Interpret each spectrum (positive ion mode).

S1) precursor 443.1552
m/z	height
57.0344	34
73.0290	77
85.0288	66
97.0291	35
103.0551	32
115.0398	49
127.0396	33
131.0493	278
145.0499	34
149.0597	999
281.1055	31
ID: Composition C20H27O11+; not identified further. (p = 0.99). tR 204 s.
Peak formulas, by exact mass: 149.0597: C9H9O2+; 131.0493: C9H7O+; 115.0398: C5H7O3+; 85.0288: C4H5O2+; 73.0290: C3H5O2+
Candidates, with the chance of each: OCC=Cc1ccc(OC2OC(COC3OCC(O)C(O)C3O)C(O)C(O)C2O)c(O)c1 as [M+H-H2O]+ (in silico): 5%; 1-O-E-Cinnamoyl-(6-arabinosylglucose), O=C(C=Cc1ccccc1)OC1OC(COC2OC(CO)C(O)C2O)C(O)C(O)C1O as [M+H]+: 5%; not listed: 90%

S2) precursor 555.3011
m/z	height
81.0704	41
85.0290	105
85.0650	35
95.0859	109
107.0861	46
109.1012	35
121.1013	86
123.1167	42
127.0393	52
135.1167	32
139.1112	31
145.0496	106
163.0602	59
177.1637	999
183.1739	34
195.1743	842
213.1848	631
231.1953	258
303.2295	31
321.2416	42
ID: Likely formula C25H46O13 ([M+H]+, ion C25H47O13+). (p = 0.97). tR 233 s.
Peak formulas, by exact mass: 231.1953: C13H27O3+; 213.1848: C13H25O2+; 195.1743: C13H23O+; 177.1637: C13H21+; 163.0602: C6H11O5+; 145.0496: C6H9O4+; 127.0393: C6H7O3+; 123.1167: C9H15+; 121.1013: C9H13+; 107.0861: C8H11+; 95.0859: C7H11+; 85.0290: C4H5O2+; 81.0704: C6H9+

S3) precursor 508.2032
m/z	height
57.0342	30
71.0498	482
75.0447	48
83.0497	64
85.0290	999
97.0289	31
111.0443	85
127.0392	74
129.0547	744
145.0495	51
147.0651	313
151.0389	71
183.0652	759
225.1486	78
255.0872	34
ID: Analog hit: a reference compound | COC(=O)c1ccccc1OC1OC(CO)C(O)C(O)C1OC1OC(C)C(O)C(O)C1O | [M+NH4]+ | delta +30.0106 | +CH2O. Likely C21H30O13, observed as [M+NH4]+. Treat the relationship as a lead only. tR 240 s.
Peak formulas, by exact mass: 255.0872: C12H15O6+; 183.0652: C9H11O4+; 151.0389: C8H7O3+; 147.0651: C6H11O4+; 145.0495: C6H9O4+; 129.0547: C6H9O3+; 127.0392: C6H7O3+; 111.0443: C6H7O2+; 97.0289: C5H5O2+; 85.0290: C4H5O2+; 83.0497: C5H7O+; 75.0447: C3H7O2+; 71.0498: C4H7O+; 57.0342: C3H5O+

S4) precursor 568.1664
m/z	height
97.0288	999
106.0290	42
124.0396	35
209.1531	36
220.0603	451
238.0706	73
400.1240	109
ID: Composition C25H30NO14+; not identified further. (p = 0.98). tR 213 s.
Peak formulas, by exact mass: 400.1240: C17H22NO10+ (C8H8O4 lost); 238.0706: C11H12NO5+; 220.0603: C11H10NO4+; 106.0290: C6H4NO+; 97.0288: C5H5O2+

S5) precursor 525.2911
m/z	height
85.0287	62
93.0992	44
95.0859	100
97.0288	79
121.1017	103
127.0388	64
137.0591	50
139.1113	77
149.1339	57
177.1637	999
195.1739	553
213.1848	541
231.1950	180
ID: Composition C24H45O12+; not identified further. (p = 1.00). tR 239 s.
Peak formulas, by exact mass: 231.1950: C13H27O3+; 213.1848: C13H25O2+; 195.1739: C13H23O+; 177.1637: C13H21+; 139.1113: C9H15O+; 137.0591: C8H9O2+; 127.0388: C6H7O3+; 121.1017: C9H13+; 97.0288: C5H5O2+; 95.0859: C7H11+; 85.0287: C4H5O2+

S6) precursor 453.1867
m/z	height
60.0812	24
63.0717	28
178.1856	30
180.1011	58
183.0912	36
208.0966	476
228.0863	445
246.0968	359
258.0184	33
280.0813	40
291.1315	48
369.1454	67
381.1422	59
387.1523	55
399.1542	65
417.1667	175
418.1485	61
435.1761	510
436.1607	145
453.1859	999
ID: Ion formula probably C21H29N2O9+. (p = 0.52). tR 185 s.
Peak formulas, by exact mass: 453.1859: C21H29N2O9+ (precursor); 436.1607: C21H26NO9+ (NH3 lost); 435.1761: C21H27N2O8+ (H2O lost); 418.1485: C21H24NO8+ (H2O + NH3 lost); 417.1667: C21H25N2O7+ (2 H2O lost); 399.1542: C21H23N2O6+ (3 H2O lost); 387.1523: C17H25NO9+•; 381.1422: C18H23NO8+•; 369.1454: C20H21N2O5+ (CH8O4 lost); 280.0813: C13H14NO6+ (C8H15NO3 lost); 246.0968: C10H16NO6+; 228.0863: C10H14NO5+; 208.0966: C11H14NO3+; 183.0912: C12H11N2+; 180.1011: C10H14NO2+; 60.0812: C3H10N+

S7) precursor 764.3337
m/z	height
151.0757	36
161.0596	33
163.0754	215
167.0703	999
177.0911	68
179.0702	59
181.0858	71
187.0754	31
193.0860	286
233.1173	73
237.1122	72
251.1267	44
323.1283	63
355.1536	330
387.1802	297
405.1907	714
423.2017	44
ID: Likely formula C34H50O18 ([M+NH4]+, ion C34H54NO18+). Likely class: Lignan glycosides. (p = 1.00). tR 227 s.
Peak formulas, by exact mass: 423.2017: C22H31O8+; 405.1907: C22H29O7+; 387.1802: C22H27O6+; 355.1536: C21H23O5+; 323.1283: C20H19O4+; 237.1122: C13H17O4+; 233.1173: C14H17O3+; 193.0860: C11H13O3+; 181.0858: C10H13O3+; 179.0702: C10H11O3+; 177.0911: C11H13O2+; 167.0703: C9H11O3+; 163.0754: C10H11O2+

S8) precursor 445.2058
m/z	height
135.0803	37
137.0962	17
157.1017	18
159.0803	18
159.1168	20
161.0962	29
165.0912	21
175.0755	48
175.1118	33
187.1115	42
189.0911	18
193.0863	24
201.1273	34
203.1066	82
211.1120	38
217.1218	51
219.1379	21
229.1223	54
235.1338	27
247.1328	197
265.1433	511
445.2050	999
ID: Level 3: C21H32O10 | [M+H]+ | CC(C=CC1(O)C2(C)COC1(C)CC(OC1OC(CO)C(O)C(O)C1O)C2)=CC(=O)O or isomer. tR 202 s.
Peak formulas, by exact mass: 445.2050: C21H33O10+ (precursor); 265.1433: C15H21O4+ (C6H12O6 lost); 247.1328: C15H19O3+ (C6H14O7 lost); 235.1338: C14H19O3+; 229.1223: C15H17O2+; 217.1218: C14H17O2+; 211.1120: C15H15O+; 193.0863: C11H13O3+; 187.1115: C13H15O+; 175.0755: C11H11O2+; 161.0962: C11H13O+; 159.1168: C12H15+; 159.0803: C11H11O+; 135.0803: C9H11O+

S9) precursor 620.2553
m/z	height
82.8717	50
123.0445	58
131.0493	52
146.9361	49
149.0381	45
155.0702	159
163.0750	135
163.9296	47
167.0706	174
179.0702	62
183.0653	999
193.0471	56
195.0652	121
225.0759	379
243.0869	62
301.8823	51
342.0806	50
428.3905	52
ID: Likely formula C27H38O15 ([M+NH4]+, ion C27H42NO15+). (p = 0.96). tR 164 s.
Peak formulas, by exact mass: 243.0869: C11H15O6+; 225.0759: C11H13O5+; 195.0652: C10H11O4+; 183.0653: C9H11O4+; 179.0702: C10H11O3+; 167.0706: C9H11O3+; 163.0750: C10H11O2+; 155.0702: C8H11O3+; 131.0493: C9H7O+; 123.0445: C7H7O2+
Candidates for C27H38O15 [M+NH4]+, with the chance of each: COc1cc(C(O)C(CO)Oc2c(OC)cc(C(O)C(O)CO)cc2OC)ccc1OC1OC(CO)C(O)C(O)C1O (in silico): 9%; COc1cc(C(OC2OC(CO)C(O)C(O)C2O)C(CO)Oc2c(OC)cc(C(O)C(O)CO)cc2OC)ccc1O (in silico): 5%; not listed: 86%

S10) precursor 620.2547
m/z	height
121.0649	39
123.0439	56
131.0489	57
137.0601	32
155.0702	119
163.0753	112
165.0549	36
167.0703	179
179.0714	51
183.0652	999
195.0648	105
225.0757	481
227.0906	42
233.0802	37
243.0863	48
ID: Likely formula C27H38O15 ([M+NH4]+, ion C27H42NO15+). (p = 0.98). tR 116 s.
Peak formulas, by exact mass: 243.0863: C11H15O6+; 227.0906: C11H15O5+; 225.0757: C11H13O5+; 195.0648: C10H11O4+; 183.0652: C9H11O4+; 179.0714: C10H11O3+; 167.0703: C9H11O3+; 163.0753: C10H11O2+; 155.0702: C8H11O3+; 131.0489: C9H7O+; 123.0439: C7H7O2+
Candidates for C27H38O15 [M+NH4]+, with the chance of each: COc1cc(C(O)C(CO)Oc2c(OC)cc(C(O)C(O)CO)cc2OC)ccc1OC1OC(CO)C(O)C(O)C1O (in silico): 9%; COc1cc(C(OC2OC(CO)C(O)C(O)C2O)C(CO)Oc2c(OC)cc(C(O)C(O)CO)cc2OC)ccc1O (in silico): 5%; not listed: 86%

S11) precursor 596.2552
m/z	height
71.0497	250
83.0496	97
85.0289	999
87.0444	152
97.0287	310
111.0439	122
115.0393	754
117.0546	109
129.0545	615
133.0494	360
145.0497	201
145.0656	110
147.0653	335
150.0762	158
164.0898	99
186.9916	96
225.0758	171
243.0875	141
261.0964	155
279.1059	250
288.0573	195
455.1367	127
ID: Likely formula C25H38O15 ([M+NH4]+, ion C25H42NO15+). (p = 0.99). tR 214 s.
Peak formulas, by exact mass: 261.0964: C11H17O7+; 225.0758: C11H13O5+; 150.0762: C5H12NO4+; 147.0653: C6H11O4+; 145.0656: C10H9O+; 145.0497: C6H9O4+; 133.0494: C5H9O4+; 129.0545: C6H9O3+; 117.0546: C5H9O3+; 115.0393: C5H7O3+; 111.0439: C6H7O2+; 97.0287: C5H5O2+; 87.0444: C4H7O2+; 85.0289: C4H5O2+; 83.0496: C5H7O+; 71.0497: C4H7O+

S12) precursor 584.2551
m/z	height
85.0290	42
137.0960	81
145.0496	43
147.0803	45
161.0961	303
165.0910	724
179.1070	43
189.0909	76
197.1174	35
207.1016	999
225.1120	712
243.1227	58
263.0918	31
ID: Likely formula C24H38O15 ([M+NH4]+, ion C24H42NO15+). (p = 0.99). tR 227 s.
Peak formulas, by exact mass: 243.1227: C12H19O5+; 225.1120: C12H17O4+; 207.1016: C12H15O3+; 189.0909: C12H13O2+; 179.1070: C11H15O2+; 165.0910: C10H13O2+; 161.0961: C11H13O+; 147.0803: C10H11O+; 145.0496: C6H9O4+; 137.0960: C9H13O+; 85.0290: C4H5O2+

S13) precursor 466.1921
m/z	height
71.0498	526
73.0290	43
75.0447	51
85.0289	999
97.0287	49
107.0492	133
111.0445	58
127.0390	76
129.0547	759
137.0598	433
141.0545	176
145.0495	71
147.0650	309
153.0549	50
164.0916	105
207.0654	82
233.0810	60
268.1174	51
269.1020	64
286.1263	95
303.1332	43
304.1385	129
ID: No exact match. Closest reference: Hexopyranoside, 3,4-dimethoxyphenyl 6-O-(6-deoxy-alpha-L-mannopyranosyl)-, COc1ccc(OC2OC(COC3OC(C)C(O)C(O)C3O)C(O)C(O)C2O)cc1OC ([M+NH4]+ 480.2076), shifted by -14.0157 (-CH2). That gives C19H28O12 ([M+NH4]+). Suggests one CH2 fewer (demethylated form or lower homolog). Treat the relationship as a lead only. tR 116 s.
Peak formulas, by exact mass: 269.1020: C13H17O6+ (C6H15NO6 lost); 233.0810: C13H13O4+; 207.0654: C11H11O4+; 164.0916: C6H14NO4+; 153.0549: C8H9O3+; 147.0650: C6H11O4+; 145.0495: C6H9O4+; 141.0545: C7H9O3+; 137.0598: C8H9O2+; 129.0547: C6H9O3+; 127.0390: C6H7O3+; 111.0445: C6H7O2+; 97.0287: C5H5O2+; 85.0289: C4H5O2+; 75.0447: C3H7O2+; 73.0290: C3H5O2+; 71.0498: C4H7O+

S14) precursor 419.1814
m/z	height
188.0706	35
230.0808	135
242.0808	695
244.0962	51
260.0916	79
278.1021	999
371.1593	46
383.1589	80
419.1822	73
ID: Formula only (level 4): ion C21H27N2O7+; adduct uncertain. tR 212 s.
Peak formulas, by exact mass: 419.1822: C21H27N2O7+ (precursor); 383.1589: C21H23N2O5+ (2 H2O lost); 371.1593: C20H23N2O5+ (CH4O2 lost); 278.1021: C14H16NO5+ (C7H11NO2 lost); 260.0916: C14H14NO4+ (C7H13NO3 lost); 244.0962: C14H14NO3+ (C7H13NO4 lost); 242.0808: C14H12NO3+ (C7H15NO4 lost); 230.0808: C13H12NO3+ (C8H15NO4 lost)

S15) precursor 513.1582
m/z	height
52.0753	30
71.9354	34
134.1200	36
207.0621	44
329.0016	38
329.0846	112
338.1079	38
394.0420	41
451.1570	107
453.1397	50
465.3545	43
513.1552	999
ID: Composition C21H30NaO13+; not identified further. (p = 0.97). tR 211 s.
Peak formulas, by exact mass: 513.1552: C21H30NaO13+ (precursor); 453.1397: C21H25O11+ (H5NaO2 lost); 451.1570: C20H28NaO10+ (CH2O3 lost); 329.0846: C12H18NaO9+ (C9H12O4 lost); 207.0621: C9H12NaO4+

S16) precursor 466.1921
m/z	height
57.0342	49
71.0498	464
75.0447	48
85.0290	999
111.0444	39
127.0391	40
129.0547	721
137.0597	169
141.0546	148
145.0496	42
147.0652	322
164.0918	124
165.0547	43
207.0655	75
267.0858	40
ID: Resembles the [M+NH4]+ spectrum of Hexopyranoside, 3,4-dimethoxyphenyl 6-O-(6-deoxy-alpha-L-mannopyranosyl)- (COc1ccc(OC2OC(COC3OC(C)C(O)C(O)C3O)C(O)C(O)C2O)cc1OC, m/z 480.2076); the precursor differs by -CH2. That gives C19H28O12 ([M+NH4]+). Probably one CH2 fewer (demethylated form or lower homolog); the site is not known. tR 147 s.
Peak formulas, by exact mass: 207.0655: C11H11O4+; 165.0547: C9H9O3+; 164.0918: C6H14NO4+; 147.0652: C6H11O4+; 145.0496: C6H9O4+; 141.0546: C7H9O3+; 137.0597: C8H9O2+; 129.0547: C6H9O3+; 127.0391: C6H7O3+; 111.0444: C6H7O2+; 85.0290: C4H5O2+; 75.0447: C3H7O2+; 71.0498: C4H7O+; 57.0342: C3H5O+

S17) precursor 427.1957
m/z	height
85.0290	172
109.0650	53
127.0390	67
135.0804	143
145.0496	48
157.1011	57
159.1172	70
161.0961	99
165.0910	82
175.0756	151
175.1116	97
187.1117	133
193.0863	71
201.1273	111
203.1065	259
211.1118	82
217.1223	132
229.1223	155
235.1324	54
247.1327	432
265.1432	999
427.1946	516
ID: Likely formula C21H30O9 ([M+H]+, ion C21H31O9+). (p = 0.95). tR 202 s.
Peak formulas, by exact mass: 427.1946: C21H31O9+ (precursor); 265.1432: C15H21O4+ (C6H10O5 lost); 247.1327: C15H19O3+ (C6H12O6 lost); 235.1324: C14H19O3+ (C7H12O6 lost); 229.1223: C15H17O2+ (C6H14O7 lost); 217.1223: C14H17O2+; 211.1118: C15H15O+; 203.1065: C13H15O2+; 201.1273: C14H17O+; 193.0863: C11H13O3+; 187.1117: C13H15O+; 175.1116: C12H15O+; 175.0756: C11H11O2+; 165.0910: C10H13O2+; 161.0961: C11H13O+; 159.1172: C12H15+; 157.1011: C12H13+; 145.0496: C6H9O4+; 135.0804: C9H11O+; 127.0390: C6H7O3+; 109.0650: C7H9O+; 85.0290: C4H5O2+

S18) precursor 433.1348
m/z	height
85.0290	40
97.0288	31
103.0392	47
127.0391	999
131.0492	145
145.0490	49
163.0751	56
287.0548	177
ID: Likely formula C18H24O12 ([M+H]+, ion C18H25O12+). (p = 0.93). tR 220 s.
Peak formulas, by exact mass: 287.0548: C15H11O6+ (C3H14O6 lost); 163.0751: C10H11O2+; 145.0490: C6H9O4+; 131.0492: C9H7O+; 127.0391: C6H7O3+; 103.0392: C4H7O3+
Candidates for C18H24O12 [M+H]+, with the chance of each: Licoagroside B, Cc1occc(=O)c1OC1OC(COC(=O)CC(C)(O)CC(=O)O)C(O)C(O)C1O: 30%; not listed: 70%

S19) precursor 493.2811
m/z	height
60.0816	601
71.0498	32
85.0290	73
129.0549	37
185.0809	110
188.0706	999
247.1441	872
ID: Composition C28H37N4O4+; not identified further. (p = 0.97). tR 221 s.
Peak formulas, by exact mass: 247.1441: C14H19N2O2+; 188.0706: C11H10NO2+; 185.0809: C9H13O4+; 85.0290: C4H5O2+; 60.0816: C3H10N+

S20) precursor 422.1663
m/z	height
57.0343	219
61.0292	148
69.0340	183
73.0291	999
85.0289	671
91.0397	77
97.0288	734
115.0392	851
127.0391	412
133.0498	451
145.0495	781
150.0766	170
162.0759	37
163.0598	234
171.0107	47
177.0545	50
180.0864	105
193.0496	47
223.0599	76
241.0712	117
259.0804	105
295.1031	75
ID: Likely formula C17H24O11 ([M+NH4]+, ion C17H28NO11+). (p = 1.00). tR 135 s.
Peak formulas, by exact mass: 295.1031: C11H19O9+ (C6H9NO2 lost); 259.0804: C11H15O7+ (C6H13NO4 lost); 241.0712: C11H13O6+ (C6H15NO5 lost); 223.0599: C11H11O5+ (C6H17NO6 lost); 193.0496: C10H9O4+; 180.0864: C6H14NO5+; 177.0545: C10H9O3+; 163.0598: C6H11O5+; 150.0766: C5H12NO4+; 145.0495: C6H9O4+; 133.0498: C5H9O4+; 127.0391: C6H7O3+; 115.0392: C5H7O3+; 97.0288: C5H5O2+; 91.0397: C3H7O3+; 85.0289: C4H5O2+; 73.0291: C3H5O2+; 69.0340: C4H5O+; 61.0292: C2H5O2+; 57.0343: C3H5O+
Candidates for C17H24O11 [M+NH4]+, with the chance of each: Oc1ccc(OC2OC(COC3OCC(O)C(O)C3O)C(O)C(O)C2O)cc1 (in silico): 8%; Oc1ccccc1OC1OC(COC2OCC(O)C(O)C2O)C(O)C(O)C1O: 5%; not listed: 87%

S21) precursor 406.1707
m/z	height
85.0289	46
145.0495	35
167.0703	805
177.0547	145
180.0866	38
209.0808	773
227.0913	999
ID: Likely formula C17H24O10 ([M+NH4]+, ion C17H28NO10+). (p = 0.99). tR 223 s.
Peak formulas, by exact mass: 227.0913: C11H15O5+ (C6H13NO5 lost); 209.0808: C11H13O4+ (C6H15NO6 lost); 177.0547: C10H9O3+; 167.0703: C9H11O3+; 85.0289: C4H5O2+
Candidates for C17H24O10 [M+NH4]+, with the chance of each: COc1cc(CCC(=O)O)cc(OC)c1OC1OC(CO)C(O)C(O)C1O (in silico): 16%; COc1cc(CCC(=O)OC2OC(CO)C(O)C(O)C2O)cc(OC)c1O (in silico): 3%; not listed: 81%

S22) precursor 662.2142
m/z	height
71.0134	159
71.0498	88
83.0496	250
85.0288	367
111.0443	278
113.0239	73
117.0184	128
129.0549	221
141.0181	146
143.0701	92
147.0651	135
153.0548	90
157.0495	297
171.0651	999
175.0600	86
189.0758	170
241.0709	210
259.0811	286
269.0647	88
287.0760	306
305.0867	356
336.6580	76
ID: Likely formula C24H36O20 ([M+NH4]+, ion C24H40NO20+). (p = 0.92). tR 113 s.
Peak formulas, by exact mass: 305.0867: C12H17O9+; 287.0760: C12H15O8+; 269.0647: C12H13O7+; 259.0811: C11H15O7+; 241.0709: C11H13O6+; 189.0758: C8H13O5+; 175.0600: C7H11O5+; 171.0651: C8H11O4+; 157.0495: C7H9O4+; 153.0548: C8H9O3+; 147.0651: C6H11O4+; 143.0701: C7H11O3+; 141.0181: C6H5O4+; 129.0549: C6H9O3+; 117.0184: C4H5O4+; 113.0239: C5H5O3+; 111.0443: C6H7O2+; 85.0288: C4H5O2+; 83.0496: C5H7O+; 71.0498: C4H7O+; 71.0134: C3H3O2+

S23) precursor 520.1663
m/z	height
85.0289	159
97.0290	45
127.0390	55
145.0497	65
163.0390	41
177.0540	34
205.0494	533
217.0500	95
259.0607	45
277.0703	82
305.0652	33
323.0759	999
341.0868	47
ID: Likely formula C21H26O14 ([M+NH4]+, ion C21H30NO14+). (p = 0.99). tR 179 s.
Peak formulas, by exact mass: 341.0868: C15H17O9+ (C6H13NO5 lost); 323.0759: C15H15O8+ (C6H15NO6 lost); 277.0703: C14H13O6+; 259.0607: C14H11O5+; 217.0500: C12H9O4+; 205.0494: C11H9O4+; 163.0390: C9H7O3+; 145.0497: C6H9O4+; 127.0390: C6H7O3+; 97.0290: C5H5O2+; 85.0289: C4H5O2+

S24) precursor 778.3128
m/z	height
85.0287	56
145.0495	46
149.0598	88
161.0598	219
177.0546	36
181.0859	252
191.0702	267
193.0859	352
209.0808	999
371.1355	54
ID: Likely formula C34H48O19 ([M+NH4]+, ion C34H52NO19+). (p = 0.99). tR 224 s.
Peak formulas, by exact mass: 209.0808: C11H13O4+; 193.0859: C11H13O3+; 191.0702: C11H11O3+; 181.0859: C10H13O3+; 161.0598: C10H9O2+; 149.0598: C9H9O2+; 145.0495: C6H9O4+; 85.0287: C4H5O2+

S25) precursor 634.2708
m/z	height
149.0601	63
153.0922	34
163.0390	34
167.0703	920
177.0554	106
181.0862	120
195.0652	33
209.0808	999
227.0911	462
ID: Likely formula C28H40O15 ([M+NH4]+, ion C28H44NO15+). (p = 0.99). tR 219 s.
Peak formulas, by exact mass: 227.0911: C11H15O5+; 209.0808: C11H13O4+; 181.0862: C10H13O3+; 177.0554: C10H9O3+; 167.0703: C9H11O3+; 149.0601: C9H9O2+

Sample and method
Organism: Epiphyllum oxypetalum
Acquired on: Orbitrap Fusion
Study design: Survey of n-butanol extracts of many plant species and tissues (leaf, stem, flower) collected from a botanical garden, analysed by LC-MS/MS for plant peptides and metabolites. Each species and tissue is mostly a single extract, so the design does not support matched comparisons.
Run details: material: leaf; setting: botanical garden, adult live plants
Data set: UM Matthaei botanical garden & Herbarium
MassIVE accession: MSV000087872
